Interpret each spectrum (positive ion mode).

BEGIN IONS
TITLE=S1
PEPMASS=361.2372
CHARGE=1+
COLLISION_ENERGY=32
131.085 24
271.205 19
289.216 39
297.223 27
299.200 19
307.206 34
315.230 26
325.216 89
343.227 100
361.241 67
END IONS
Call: Peaks explained: 343.227 C22H31O3+, 325.216 C22H29O2+, 307.206 C22H27O+, 289.216 C19H29O2+. Level 3: related to the [M+H-H2O]+ ion of Prostaglandin E2, CCCCCC(O)C=CC1C(O)CC(=O)C1CC=CCCCC(=O)O, with +C2H2 (+26.0157 Da). Ion formula C22H33O4+. The link is tentative. Retention 776 s.

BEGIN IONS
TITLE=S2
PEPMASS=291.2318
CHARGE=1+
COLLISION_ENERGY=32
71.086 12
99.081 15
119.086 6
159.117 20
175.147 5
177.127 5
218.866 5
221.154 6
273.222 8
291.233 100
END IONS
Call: The ion is C19H31O2+. Retention 789 s.

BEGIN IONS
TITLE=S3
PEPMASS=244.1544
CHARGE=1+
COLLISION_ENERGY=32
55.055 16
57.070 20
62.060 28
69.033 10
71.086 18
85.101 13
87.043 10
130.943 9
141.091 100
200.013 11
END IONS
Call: The ion is C12H22NO4+. Retention 764 s.

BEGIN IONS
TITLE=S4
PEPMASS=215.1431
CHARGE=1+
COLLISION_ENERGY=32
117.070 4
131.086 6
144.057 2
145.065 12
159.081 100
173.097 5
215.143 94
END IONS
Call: Main product ions: 173.097 C12H13O+, 159.081 C11H11O+, 145.065 C10H9O+, 131.086 C10H11+. The ion is C15H19O+. May be an in-source fragment. Retention 775 s.

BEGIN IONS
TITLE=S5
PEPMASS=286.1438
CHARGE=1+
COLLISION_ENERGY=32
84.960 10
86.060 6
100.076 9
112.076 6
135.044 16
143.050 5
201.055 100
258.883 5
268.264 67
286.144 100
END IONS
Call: The ion is C17H20NO3+. Likely class: Benzodioxoles. Retention 768 s.

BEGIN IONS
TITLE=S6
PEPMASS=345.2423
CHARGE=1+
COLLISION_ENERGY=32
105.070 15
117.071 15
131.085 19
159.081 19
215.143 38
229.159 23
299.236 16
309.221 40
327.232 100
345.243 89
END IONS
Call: The ion is C22H33O3+. Retention 790 s.

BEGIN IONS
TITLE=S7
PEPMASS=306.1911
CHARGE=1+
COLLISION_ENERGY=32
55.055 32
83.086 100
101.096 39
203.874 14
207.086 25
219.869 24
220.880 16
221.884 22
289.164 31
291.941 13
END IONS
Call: Fragments: 289.164 C14H25O6+, 101.096 C6H13O+, 83.086 C6H11+, 55.055 C4H7+. Ion C14H28NO6+, likely [M+NH4]+ of C14H24O6; structure open. Retention 772 s.
Possible structures for C14H24O6 [M+NH4]+ (probability): 1,3,10,12-tetraoxacyclooctadecane-2,11-dione, O=C1OCCCCCCOC(=O)OCCCCCCO1 (0.49); 6,14-dimethyl-1,3,9,11-tetraoxacyclohexadecane-2,10-dione, CC1CCOC(=O)OCCC(C)CCOC(=O)OCC1 (0.07); not listed (0.44)

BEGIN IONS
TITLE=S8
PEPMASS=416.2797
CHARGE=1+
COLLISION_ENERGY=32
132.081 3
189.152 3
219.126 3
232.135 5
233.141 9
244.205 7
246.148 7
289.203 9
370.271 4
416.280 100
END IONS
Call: The ion is C25H38NO4+. Retention 751 s.

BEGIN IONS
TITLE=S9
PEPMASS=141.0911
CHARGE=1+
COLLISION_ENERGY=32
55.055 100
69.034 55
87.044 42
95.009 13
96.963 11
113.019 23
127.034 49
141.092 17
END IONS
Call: The ion is C8H13O2+. Retention 764 s.

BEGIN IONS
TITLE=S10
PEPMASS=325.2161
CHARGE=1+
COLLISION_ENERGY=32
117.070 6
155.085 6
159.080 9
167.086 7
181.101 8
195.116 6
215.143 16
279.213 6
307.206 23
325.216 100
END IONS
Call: Assigned ions: 307.206 C22H27O+, 215.143 C15H19O+, 159.080 C11H11O+. The ion is C22H29O2+. Retention 777 s.

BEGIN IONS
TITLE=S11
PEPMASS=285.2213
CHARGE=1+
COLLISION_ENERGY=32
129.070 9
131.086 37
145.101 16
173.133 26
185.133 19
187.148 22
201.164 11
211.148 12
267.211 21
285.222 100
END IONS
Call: The ion is C20H29O+. Likely class: Fatty Acyls. Retention 749 s.

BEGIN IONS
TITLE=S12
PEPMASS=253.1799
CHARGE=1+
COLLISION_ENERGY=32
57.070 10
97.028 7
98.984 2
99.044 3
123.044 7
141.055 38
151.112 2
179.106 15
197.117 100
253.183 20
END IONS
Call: Ion C15H25O3+, likely [M+H]+ of C15H24O3; structure open. Retention 786 s.
Possible structures for C15H24O3 [M+H]+ (probability): 5,7-ditert-butyl-8-oxabicyclo[3.2.1]octane-3,6-dione, CC(C)(C)C1C(=O)C2(C(C)(C)C)CC(=O)CC1O2 (0.09); CC(C)(C)CC(=O)C=CC=CC(=O)OC(C)(C)C (in silico) (0.04); not listed (0.87)

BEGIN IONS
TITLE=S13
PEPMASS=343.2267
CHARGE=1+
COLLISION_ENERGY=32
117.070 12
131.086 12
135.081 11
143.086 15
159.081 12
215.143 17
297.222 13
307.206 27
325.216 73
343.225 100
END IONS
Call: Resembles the [M+H-2H2O]+ spectrum of Prostaglandin E2 (CCCCCC(O)C=CC1C(O)CC(=O)C1CC=CCCCC(=O)O, m/z 317.2111); the precursor differs by +C2H2. That gives C22H31O3+. The scaffold is a hypothesis. Retention 776 s.

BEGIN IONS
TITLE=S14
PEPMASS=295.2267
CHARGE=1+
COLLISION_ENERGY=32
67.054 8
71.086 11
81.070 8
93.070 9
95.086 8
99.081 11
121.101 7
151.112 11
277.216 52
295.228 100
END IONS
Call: The ion is C18H31O3+. Likely class: Fatty Acyls. Retention 753 s.

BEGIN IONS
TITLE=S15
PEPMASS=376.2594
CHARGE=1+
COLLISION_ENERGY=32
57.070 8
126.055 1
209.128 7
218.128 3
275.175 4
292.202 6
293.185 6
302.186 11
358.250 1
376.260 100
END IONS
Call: The ion is C21H34N3O3+. Retention 746 s.

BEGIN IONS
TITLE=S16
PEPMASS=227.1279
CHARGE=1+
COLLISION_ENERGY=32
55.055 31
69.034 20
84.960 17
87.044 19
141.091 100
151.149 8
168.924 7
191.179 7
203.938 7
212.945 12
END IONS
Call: Ion C12H19O4+, likely [M+H]+ of C12H18O4; structure open. Retention 764 s.
Possible structures for C12H18O4 [M+H]+ (probability): 1,3-Butyleneglycol dimethacrylate, C=C(C)C(=O)OCCC(C)OC(=O)C(=C)C (0.34); Butane-1,4-diyl bis(2-methylprop-2-enoate), C=C(C)C(=O)OCCCCOC(=O)C(=C)C (0.27); 4-but-3-enoyloxybutyl but-3-enoate, C=CCC(=O)OCCCCOC(=O)CC=C (0.06); [3-[(E)-but-2-enoyl]oxy-2-methylpropyl] (E)-but-2-enoate, CC=CC(=O)OCC(C)COC(=O)C=CC (0.05); not listed (0.28)

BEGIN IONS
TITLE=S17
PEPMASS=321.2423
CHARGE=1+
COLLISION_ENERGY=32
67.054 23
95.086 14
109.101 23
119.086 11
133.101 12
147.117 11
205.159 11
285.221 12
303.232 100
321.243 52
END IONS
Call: The ion is C20H33O3+. Retention 749 s.

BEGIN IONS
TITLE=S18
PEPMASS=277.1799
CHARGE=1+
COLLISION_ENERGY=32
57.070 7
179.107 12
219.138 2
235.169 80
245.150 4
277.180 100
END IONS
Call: The ion is C17H25O3+. Retention 758 s.

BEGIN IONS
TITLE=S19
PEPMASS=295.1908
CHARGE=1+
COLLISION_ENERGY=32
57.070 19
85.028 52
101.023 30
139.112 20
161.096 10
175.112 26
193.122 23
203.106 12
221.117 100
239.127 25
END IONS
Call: Fragment formulas: 221.117 C13H17O3+, 85.028 C4H5O2+. Ion C17H27O4+, likely [M+H]+ of C17H26O4; structure open. Retention 765 s.

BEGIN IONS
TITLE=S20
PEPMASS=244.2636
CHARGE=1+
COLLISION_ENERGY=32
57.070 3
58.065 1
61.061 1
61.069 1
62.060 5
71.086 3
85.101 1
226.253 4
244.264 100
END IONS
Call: Ion C15H34NO+, likely [M+H]+ of C15H33NO; structure open. Retention 770 s.
Possible structures for C15H33NO [M+H]+ (probability): 2-(tridecan-2-ylamino)ethanol, CCCCCCCCCCCC(C)NCCO (0.15); not listed (0.85)

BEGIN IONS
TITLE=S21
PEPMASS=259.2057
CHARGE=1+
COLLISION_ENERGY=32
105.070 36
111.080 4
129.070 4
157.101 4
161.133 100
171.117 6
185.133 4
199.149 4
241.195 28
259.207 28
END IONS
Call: The ion is C18H27O+. Retention 749 s.

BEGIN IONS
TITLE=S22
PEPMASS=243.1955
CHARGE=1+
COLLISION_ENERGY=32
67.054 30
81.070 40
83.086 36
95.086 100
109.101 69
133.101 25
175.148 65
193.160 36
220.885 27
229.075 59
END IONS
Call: Assigned ions: 175.148 C13H19+, 109.101 C8H13+, 95.086 C7H11+, 81.070 C6H9+. The ion is C14H27O3+. Retention 783 s.

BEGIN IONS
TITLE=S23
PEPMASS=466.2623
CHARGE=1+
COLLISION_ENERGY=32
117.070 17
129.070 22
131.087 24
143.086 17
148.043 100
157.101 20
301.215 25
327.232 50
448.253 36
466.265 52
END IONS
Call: The ion is C25H40NO5S+. Retention 757 s.

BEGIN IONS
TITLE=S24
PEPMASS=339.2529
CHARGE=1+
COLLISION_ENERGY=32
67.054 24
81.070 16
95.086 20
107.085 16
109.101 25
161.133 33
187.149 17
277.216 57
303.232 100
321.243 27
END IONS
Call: Fragment formulas: 303.232 C20H31O2+, 277.216 C18H29O2+, 161.133 C12H17+. The ion is C20H35O4+. Retention 749 s.

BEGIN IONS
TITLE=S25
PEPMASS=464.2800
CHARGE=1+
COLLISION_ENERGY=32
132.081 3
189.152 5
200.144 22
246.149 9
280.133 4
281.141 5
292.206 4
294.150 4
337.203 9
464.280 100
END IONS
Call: Fragments: 246.149 C15H20NO2+, 200.144 C14H18N+. Ion C29H38NO4+, likely [M+H]+ of C29H37NO4; structure open. Retention 785 s.

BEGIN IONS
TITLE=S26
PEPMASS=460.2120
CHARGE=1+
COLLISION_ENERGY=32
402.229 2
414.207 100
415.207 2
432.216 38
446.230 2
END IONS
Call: Fragments: 432.216 C27H30NO4+, 414.207 C27H28NO3+. Formula C28H29NO5 ([M+H]+), rings plus double bonds: 15. No structure assigned. Retention 748 s.

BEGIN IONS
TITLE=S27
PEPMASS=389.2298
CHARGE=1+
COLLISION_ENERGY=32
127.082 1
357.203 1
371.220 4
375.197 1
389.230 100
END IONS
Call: Main product ions: 371.220 C21H32NaO4+, 357.203 C20H30NaO4+. The ion is C21H34NaO5+. Retention 770 s.
Possible structures for C21H34O5 [M+Na]+ (probability): Prostaglandin E2 methyl ester, CCCCCC(O)C=CC1C(O)CC(=O)C1CC=CCCCC(=O)OC (0.07); Arbaprostil, CCCCCC(C)(O)C=CC1C(O)CC(=O)C1CC=CCCCC(=O)O (0.06); not listed (0.87)

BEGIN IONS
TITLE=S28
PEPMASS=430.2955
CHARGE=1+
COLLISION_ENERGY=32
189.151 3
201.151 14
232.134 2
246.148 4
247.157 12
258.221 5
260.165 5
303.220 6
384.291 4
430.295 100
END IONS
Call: The ion is C26H40NO4+. Retention 772 s.

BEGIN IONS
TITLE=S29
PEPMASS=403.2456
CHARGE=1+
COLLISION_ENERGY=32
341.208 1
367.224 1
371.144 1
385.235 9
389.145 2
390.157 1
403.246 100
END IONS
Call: Ion C22H36NaO5+, likely [M+Na]+ of C22H36O5; structure open. Retention 786 s.
Possible structures for C22H36O5 [M+Na]+ (probability): Limaprost, CCCCC(C)CC(O)C=CC1C(O)CC(=O)C1CCCCC=CC(=O)O (0.30); 16,16-dimethyl Prostaglandin E2, CCCCC(C)(C)C(O)C=CC1C(O)CC(=O)C1CC=CCCCC(=O)O (0.15); 1a,1b-dihomo-PGE2 (LMFA03010155), CCCCCC(O)C=CC1C(O)CC(=O)C1CC=CCCCCCC(=O)O (0.10); CCCCCC(O)C=CC1C(O)CC(O)C1CC=CCC1CC1(C)C(=O)O (0.03); not listed (0.42)

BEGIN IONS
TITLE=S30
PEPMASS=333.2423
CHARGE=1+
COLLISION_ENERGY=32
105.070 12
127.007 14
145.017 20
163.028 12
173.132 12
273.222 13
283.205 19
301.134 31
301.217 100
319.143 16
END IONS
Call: The ion is C21H33O3+. Retention 786 s.
Possible structures (probability): Prostaglandin A1 methyl ester, CCCCCC(O)C=CC1C=CC(=O)C1CCCCCCC(=O)OC as [M+H-H2O]+ (0.06); CCCCCC=CC=C1C=CC(=O)C1CCCCCCC(=O)OC as [M+H]+ (in silico) (0.03); CCCCCC(O)C=CC1C(=O)C=CC1CCCCCCC(=O)OC as [M+H-H2O]+ (0.03); not listed (0.88)

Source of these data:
Acquired on: Thermo Q Exactive HF-X Orbitrap
Study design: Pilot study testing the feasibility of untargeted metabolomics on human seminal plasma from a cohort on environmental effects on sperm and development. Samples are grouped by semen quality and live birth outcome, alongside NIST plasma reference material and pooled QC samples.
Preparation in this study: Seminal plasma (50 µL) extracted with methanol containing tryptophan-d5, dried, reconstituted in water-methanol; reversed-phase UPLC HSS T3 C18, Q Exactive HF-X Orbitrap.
Run type: pooled QC
Run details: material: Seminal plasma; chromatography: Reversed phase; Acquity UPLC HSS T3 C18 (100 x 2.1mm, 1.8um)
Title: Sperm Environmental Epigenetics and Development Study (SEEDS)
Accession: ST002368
